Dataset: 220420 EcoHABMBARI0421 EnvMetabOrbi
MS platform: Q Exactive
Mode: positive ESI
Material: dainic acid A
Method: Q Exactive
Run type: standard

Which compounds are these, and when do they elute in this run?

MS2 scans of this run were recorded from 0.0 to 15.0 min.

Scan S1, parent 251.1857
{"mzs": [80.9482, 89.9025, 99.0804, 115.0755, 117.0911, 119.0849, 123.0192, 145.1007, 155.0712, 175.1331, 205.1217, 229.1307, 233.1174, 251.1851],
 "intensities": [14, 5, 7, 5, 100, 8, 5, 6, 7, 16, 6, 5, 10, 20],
 "ann": ["", "", "C6H11O+", "C6H11O2+", "C6H13O2+", "C9H11+", "", "", "", "C9H19O3+ (loss of C3H8O2)", "", "", "", "C12H27O5+ (precursor)"]}
Identity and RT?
Ion C12H27O5+, likely [M+H]+ of C12H26O5; structure open. Class: Organooxygen compounds. Confidence 0.94. Observed at 4.5 min.
Chance of each structure for C12H26O5 [M+H]+: 29% CC(O)COCC(C)OC(C)COCC(C)O | 18% Tetrapropylene glycol, CC(O)COC(C)COC(C)COC(C)CO | 17% CC(O)COC(C)COCC(C)OCC(C)O | 9% 1-[2-[2-(2-hydroxypropoxy)propoxy]propoxy]propan-2-ol, CC(O)COCC(C)OCC(C)OCC(C)O | 9% 3-[3-[3-(3-hydroxypropoxy)propoxy]propoxy]propan-1-ol, OCCCOCCCOCCCOCCCO | 18% something else

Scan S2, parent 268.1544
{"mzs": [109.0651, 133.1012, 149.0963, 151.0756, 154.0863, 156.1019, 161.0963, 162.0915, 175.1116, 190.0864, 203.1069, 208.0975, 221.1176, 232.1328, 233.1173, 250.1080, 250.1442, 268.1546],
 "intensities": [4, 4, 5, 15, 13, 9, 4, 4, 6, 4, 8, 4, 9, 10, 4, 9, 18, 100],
 "ann": ["C7H9O+", "C10H13+", "C10H13O+", "C9H11O2+", "C8H12NO2+", "C8H14NO2+", "C11H13O+", "C10H12NO+", "C12H15O+ (loss of C2H7NO3)", "C11H12NO2+ (loss of C3H10O2)", "C13H15O2+ (loss of CH7NO2)", "C11H14NO3+ (loss of C3H8O)", "C13H17O3+ (loss of CH5NO)", "C14H18NO2+ (loss of 2 H2O)", "C14H17O3+ (loss of H2O + NH3)", "", "C14H20NO3+ (loss of H2O)", "C14H22NO4+ (precursor)"]}
What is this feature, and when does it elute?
Composition C14H22NO4+; not identified further. Confidence 0.98. Observed at 3.2 min.

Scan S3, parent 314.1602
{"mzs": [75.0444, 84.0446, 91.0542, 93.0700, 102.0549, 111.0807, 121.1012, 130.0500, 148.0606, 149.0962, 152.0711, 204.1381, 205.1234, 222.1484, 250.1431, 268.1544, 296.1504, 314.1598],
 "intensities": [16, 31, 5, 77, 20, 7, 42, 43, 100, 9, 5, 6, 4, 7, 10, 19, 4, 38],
 "ann": ["C3H7O2+", "C4H6NO+", "C7H7+", "C7H9+", "C4H8NO2+", "C7H11O+", "C9H13+", "C5H8NO3+", "C5H10NO4+ (*NC(CCC(=O)O)C(=O)O)", "C10H13O+", "", "", "", "", "", "", "", "C15H24NO6+ (precursor)"]}
What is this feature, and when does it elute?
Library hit: CC(=CCNC(CCC(=O)O)C(=O)O)CCC=C(C)C(=O)O; C15H23NO6; [M+H]+. Observed at 3.7 min.

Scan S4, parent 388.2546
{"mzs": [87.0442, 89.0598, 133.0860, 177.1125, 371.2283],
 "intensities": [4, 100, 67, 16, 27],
 "ann": ["C4H7O2+", "C4H9O2+ (*CCOCCO)", "C6H13O3+ (*CCOCCOCCO)", "C8H17O4+ (*CCOCCOCCOCCO)", "C16H35O9+ (loss of NH3)"]}
Identity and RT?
C16H34O9, seen as [M+NH4]+; assigned to Octaethylene glycol, OCCOCCOCCOCCOCCOCCOCCOCCO. Class: Organooxygen compounds. Confidence 0.91. Observed at 3.5 min.
Chance of each structure for C16H34O9 [M+NH4]+: 91% Octaethylene glycol, OCCOCCOCCOCCOCCOCCOCCOCCO | 9% something else

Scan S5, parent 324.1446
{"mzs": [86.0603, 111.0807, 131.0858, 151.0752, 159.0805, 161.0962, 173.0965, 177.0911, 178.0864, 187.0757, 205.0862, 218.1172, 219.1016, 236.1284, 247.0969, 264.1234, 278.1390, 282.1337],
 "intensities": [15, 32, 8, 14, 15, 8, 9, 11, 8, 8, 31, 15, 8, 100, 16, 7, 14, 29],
 "ann": ["C4H8NO+", "C7H11O+", "C10H11+", "C9H11O2+", "C11H11O+", "C11H13O+", "C12H13O+", "C11H13O2+", "C10H12NO2+", "C12H11O2+", "C12H13O3+", "C13H16NO2+", "C13H15O3+", "C13H18NO3+ (loss of C3H4O3)", "C14H15O4+ (loss of C2H7NO2)", "C14H18NO4+ (loss of C2H4O2)", "C15H20NO4+ (loss of CH2O2)", "C14H20NO5+ (loss of C2H2O)"]}
Identity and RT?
Ion C16H22NO6+, likely [M+H]+ of C16H21NO6; structure open. Confidence 0.84. Observed at 4.0 min.

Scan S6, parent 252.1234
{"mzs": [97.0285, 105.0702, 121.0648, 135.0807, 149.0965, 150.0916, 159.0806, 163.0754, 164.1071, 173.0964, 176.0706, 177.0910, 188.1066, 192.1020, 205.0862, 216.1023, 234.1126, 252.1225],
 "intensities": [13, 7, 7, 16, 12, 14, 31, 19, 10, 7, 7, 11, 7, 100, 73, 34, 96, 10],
 "ann": ["C5H5O2+", "C8H9+", "C8H9O+", "C9H11O+", "C10H13O+", "C9H12NO+", "C11H11O+ (loss of C2H7NO3)", "C10H11O2+ (loss of C3H7NO2)", "C10H14NO+ (loss of C3H4O3)", "C12H13O+ (loss of CH5NO3)", "C10H10NO2+ (loss of C3H8O2)", "C11H13O2+ (loss of C2H5NO2)", "C12H14NO+ (loss of CH2O2 + H2O)", "C11H14NO2+ (loss of C2H4O2)", "C12H13O3+ (loss of CH5NO)", "C13H14NO2+ (loss of 2 H2O)", "C13H16NO3+ (loss of H2O)", "C13H18NO4+ (precursor)"]}
Identity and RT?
Ion C13H18NO4+, likely [M+H]+ of C13H17NO4; structure open. Confidence 0.84. Observed at 3.8 min.

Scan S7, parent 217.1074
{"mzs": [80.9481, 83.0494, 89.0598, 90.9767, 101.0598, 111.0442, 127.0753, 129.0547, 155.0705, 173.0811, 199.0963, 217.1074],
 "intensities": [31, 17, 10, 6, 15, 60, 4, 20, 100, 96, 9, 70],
 "ann": ["", "C5H7O+", "C4H9O2+", "", "C5H9O2+", "C6H7O2+", "C7H11O2+ (loss of C3H6O3)", "C6H9O3+ (loss of C4H8O2)", "C8H11O3+ (loss of C2H6O2)", "C8H13O4+ (loss of C2H4O)", "C10H15O4+ (loss of H2O)", "C10H17O5+ (precursor)"]}
Identity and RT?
Composition C10H17O5+; not identified further. Confidence 0.95. Observed at 4.6 min.

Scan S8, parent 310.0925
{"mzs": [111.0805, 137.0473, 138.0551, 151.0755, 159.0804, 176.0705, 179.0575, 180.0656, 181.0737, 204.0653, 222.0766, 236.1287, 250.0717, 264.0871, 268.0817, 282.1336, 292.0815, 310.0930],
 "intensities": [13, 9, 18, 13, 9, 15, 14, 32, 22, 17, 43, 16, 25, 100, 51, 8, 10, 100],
 "ann": ["C7H11O+", "", "C7H8NO2+", "C9H11O2+", "C11H11O+", "C10H10NO2+", "C9H9NO3+•", "C9H10NO3+", "C9H11NO3+•", "C11H10NO3+", "C11H12NO4+ (loss of C3H4O3)", "", "C12H12NO5+ (loss of C2H4O2)", "C13H14NO5+ (loss of CH2O2)", "C12H14NO6+ (loss of C2H2O)", "", "C14H14NO6+ (loss of H2O)", "C14H16NO7+ (precursor)"]}
Annotation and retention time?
Ion C14H16NO7+, likely [M+H]+ of C14H15NO7; structure open. Confidence 0.93. Observed at 3.6 min.

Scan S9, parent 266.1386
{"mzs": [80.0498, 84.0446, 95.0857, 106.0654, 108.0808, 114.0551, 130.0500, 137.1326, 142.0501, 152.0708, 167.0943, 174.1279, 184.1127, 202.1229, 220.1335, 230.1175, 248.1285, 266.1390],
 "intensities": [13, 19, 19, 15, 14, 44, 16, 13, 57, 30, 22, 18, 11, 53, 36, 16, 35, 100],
 "ann": ["C5H6N+", "C4H6NO+", "C7H11+", "C7H8N+", "C7H10N+", "C5H8NO2+", "C5H8NO3+", "C10H17+", "C6H8NO3+", "C8H10NO2+", "C9H13NO2+•", "C12H16N+ (loss of C2H4O4)", "C13H14N+ (loss of CH6O4)", "C13H16NO+ (loss of CH2O2 + H2O)", "C13H18NO2+ (loss of CH2O2)", "C14H16NO2+ (loss of 2 H2O)", "C14H18NO3+ (loss of H2O)", "C14H20NO4+ (precursor)"]}
What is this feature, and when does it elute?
Composition C14H20NO4+; not identified further. Confidence 0.99. Observed at 3.2 min.
